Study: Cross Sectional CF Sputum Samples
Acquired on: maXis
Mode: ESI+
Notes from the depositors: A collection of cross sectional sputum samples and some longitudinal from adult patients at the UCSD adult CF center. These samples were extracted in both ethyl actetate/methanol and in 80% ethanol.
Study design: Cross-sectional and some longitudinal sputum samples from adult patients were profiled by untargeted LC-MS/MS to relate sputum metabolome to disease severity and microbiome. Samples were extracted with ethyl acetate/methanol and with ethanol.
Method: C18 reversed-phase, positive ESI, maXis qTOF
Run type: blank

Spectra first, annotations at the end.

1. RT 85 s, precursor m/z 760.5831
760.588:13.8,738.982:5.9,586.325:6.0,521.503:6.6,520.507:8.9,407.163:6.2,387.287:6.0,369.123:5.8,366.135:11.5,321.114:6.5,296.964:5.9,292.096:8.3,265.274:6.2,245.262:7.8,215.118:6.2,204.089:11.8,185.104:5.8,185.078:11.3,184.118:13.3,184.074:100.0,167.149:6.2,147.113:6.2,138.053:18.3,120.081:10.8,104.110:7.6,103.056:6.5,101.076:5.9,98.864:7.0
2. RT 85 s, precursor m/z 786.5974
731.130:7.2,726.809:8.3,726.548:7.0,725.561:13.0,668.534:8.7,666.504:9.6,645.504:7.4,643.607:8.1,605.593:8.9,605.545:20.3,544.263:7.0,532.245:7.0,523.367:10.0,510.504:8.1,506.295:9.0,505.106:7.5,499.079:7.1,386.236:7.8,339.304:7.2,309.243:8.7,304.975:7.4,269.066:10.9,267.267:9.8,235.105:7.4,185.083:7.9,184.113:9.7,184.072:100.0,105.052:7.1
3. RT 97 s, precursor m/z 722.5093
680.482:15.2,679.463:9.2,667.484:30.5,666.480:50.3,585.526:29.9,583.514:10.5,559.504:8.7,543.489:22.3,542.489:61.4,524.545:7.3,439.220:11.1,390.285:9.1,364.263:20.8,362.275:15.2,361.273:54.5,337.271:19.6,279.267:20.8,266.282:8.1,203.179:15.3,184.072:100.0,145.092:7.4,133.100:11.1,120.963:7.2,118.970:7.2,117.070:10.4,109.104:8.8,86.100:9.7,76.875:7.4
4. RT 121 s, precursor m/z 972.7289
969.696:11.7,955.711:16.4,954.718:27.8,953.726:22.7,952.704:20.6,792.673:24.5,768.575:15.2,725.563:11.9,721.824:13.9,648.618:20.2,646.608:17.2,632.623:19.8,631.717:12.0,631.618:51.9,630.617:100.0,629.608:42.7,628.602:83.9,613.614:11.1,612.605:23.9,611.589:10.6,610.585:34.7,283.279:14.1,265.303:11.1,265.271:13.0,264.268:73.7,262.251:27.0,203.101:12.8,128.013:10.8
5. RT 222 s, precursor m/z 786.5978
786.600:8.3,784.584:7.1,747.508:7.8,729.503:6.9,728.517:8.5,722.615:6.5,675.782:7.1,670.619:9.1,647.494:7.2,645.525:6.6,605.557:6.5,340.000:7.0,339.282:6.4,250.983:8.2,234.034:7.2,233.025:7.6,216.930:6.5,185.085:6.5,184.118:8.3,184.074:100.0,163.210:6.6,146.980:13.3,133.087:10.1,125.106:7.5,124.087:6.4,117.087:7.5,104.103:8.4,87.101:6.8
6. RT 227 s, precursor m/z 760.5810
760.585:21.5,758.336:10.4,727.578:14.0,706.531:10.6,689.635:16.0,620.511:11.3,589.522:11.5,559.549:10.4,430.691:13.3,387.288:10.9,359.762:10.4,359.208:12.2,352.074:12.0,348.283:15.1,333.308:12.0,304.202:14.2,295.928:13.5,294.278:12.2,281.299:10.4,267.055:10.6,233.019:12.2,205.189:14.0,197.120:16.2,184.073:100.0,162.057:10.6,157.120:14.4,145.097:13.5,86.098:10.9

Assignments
1 (760.5831): phosphatidylcholine; PC 34:1; C42H82NO8P; [M+H]+.
Peaks: m/z 760.588 C42H83NO8P+ (precursor) | m/z 520.507 C34H66NO2+ | m/z 387.287 C25H39O3+ | m/z 120.081 C8H10N+
2 (786.5974): Lipid: PC 36:2 (C44H84NO8P, [M+H]+).
Peaks: m/z 726.548 C41H77NO7P+ (C3H8O lost) | m/z 666.504 C35H73NO8P+ (C9H12 lost) | m/z 643.607 C43H79O3+ (CH6NO5P lost) | m/z 510.504 C36H64N+ | m/z 339.304 C25H39+ | m/z 309.243 C19H33O3+ | m/z 267.267 C18H35O+ | m/z 184.113 C13H14N+
3 (722.5093): Tentative composition C41H73NO7P+. Class: Glycerophospholipids.
Peaks: m/z 680.482 C39H69O7P+• | m/z 585.526 C39H69O3+ (C2H4NO4P lost) | m/z 559.504 C37H67O3+ (C4H6NO4P lost) | m/z 361.273 C23H37O3+ | m/z 279.267 C19H35O+ | m/z 203.179 C15H23+ | m/z 133.100 C10H13+ | m/z 117.070 C9H9+
4 (972.7289): Ion C54H102NO13+, likely [M+H]+ of C54H101NO13; structure open. Class: Sphingolipids.
Peaks: m/z 955.711 C54H99O13+ (NH3 lost) | m/z 954.718 C54H100NO12+ (H2O lost) | m/z 792.673 C48H90NO7+ (C6H12O6 lost) | m/z 768.575 C44H80O10+• | m/z 630.617 C42H80NO2+ | m/z 629.608 C39H81O5+ | m/z 628.602 C42H78NO2+ | m/z 613.614 C39H81O4+ | m/z 612.605 C42H78NO+ | m/z 264.268 C18H34N+
5 (786.5978): Composition C44H85NO8P+; not identified further. Class: Glycerophospholipids.
6 (760.5810): Level 3: PC 34:1 | C42H82NO8P | [M+H]+. Only the total of carbons and double bonds is known.
Peaks: m/z 760.585 C42H83NO8P+ (precursor) | m/z 706.531 C42H75O6P+• | m/z 387.288 C25H39O3+ | m/z 304.202 C15H31NO3P+ | m/z 294.278 C19H36NO+ | m/z 233.019 C8H10O6P+ | m/z 197.120 C14H15N+•
